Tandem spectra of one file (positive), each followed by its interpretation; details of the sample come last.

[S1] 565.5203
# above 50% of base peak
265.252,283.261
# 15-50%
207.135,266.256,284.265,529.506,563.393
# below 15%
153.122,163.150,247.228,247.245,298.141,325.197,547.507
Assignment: Composition C36H69O4+; not identified further. Class: Fatty Acyls. Confidence 1.00. RT = 464 s

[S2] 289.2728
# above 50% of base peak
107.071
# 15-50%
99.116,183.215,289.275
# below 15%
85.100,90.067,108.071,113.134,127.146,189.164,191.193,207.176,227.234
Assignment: Likely formula C17H36O3 ([M+H]+, ion C17H37O3+). Confidence 0.94. RT = 411 s.
Ranked candidates for C17H36O3 [M+H]+: 2-(2-tridecoxyethoxy)ethanol, CCCCCCCCCCCCCOCCOCCO, p=0.39; 2-[2-(11-methyldodecoxy)ethoxy]ethanol, CC(C)CCCCCCCCCCOCCOCCO, p=0.04; other, p=0.57

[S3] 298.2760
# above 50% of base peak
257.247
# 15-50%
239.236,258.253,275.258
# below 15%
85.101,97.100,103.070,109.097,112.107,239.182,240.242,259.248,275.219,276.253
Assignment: Composition C18H36NO2+; not identified further. Confidence 0.95. RT = 458 s

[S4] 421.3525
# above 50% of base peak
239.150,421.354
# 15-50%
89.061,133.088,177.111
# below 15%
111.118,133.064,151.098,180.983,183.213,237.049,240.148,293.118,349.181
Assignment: Likely formula C23H48O6 ([M+H]+, ion C23H49O6+). Class: Organooxygen compounds. Confidence 0.93. RT = 414 s.
Ranked candidates for C23H48O6 [M+H]+: 2-[2-[2-[2-(2-tridecoxyethoxy)ethoxy]ethoxy]ethoxy]ethanol, CCCCCCCCCCCCCOCCOCCOCCOCCOCCO, p=0.46; CC(C)CC(C)CC(C)CC(C)COCCOCCOCCOCCOCCO, p=0.04; CC(C)CC(C)CCCC(C)CCOCCOCCOCCOCCOCCO, p=0.03; other, p=0.47

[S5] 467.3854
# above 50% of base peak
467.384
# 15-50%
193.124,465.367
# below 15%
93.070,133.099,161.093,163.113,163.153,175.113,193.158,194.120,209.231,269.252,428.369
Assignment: Composition C30H52NaO2+; not identified further. Another ion of the same compound would help confirm this. Confidence 0.94. RT = 523 s

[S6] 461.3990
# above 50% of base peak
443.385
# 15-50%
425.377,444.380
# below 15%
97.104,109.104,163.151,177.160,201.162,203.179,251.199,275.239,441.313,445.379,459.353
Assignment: Composition C30H53O3+; not identified further. Confidence 0.98. RT = 509 s.
Ranked candidates for C30H52O3 [M+H]+: Protopanaxadiol, CC(C)=CCCC(C)(O)C1CCC2(C)C1C(O)CC1C3(C)CCC(O)C(C)(C)C3CCC12C, p=0.32; Panaxadiol, CC1(C)CCCC(C)(C2CCC3(C)C2C(O)CC2C4(C)CCC(O)C(C)(C)C4CCC23C)O1, p=0.11; CC12CCC(C)(O)C(C)(O)C1C1CCC3C4(C)CCC(O)C(C)(C)C4CCC3(C)C1(C)CC2, p=0.03; other, p=0.54

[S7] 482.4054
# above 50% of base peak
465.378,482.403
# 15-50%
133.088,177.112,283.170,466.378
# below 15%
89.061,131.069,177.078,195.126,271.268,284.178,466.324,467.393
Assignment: Composition C25H56NO7+; not identified further. Class: Organooxygen compounds. Confidence 0.94. RT = 412 s

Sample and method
Sample origin: Homo sapiens
Instrument: maXis
Treatment: decomposition of donor body outdoors
Material: skin swab
Clinical group: deceased
Extract: 80% methanol
Method: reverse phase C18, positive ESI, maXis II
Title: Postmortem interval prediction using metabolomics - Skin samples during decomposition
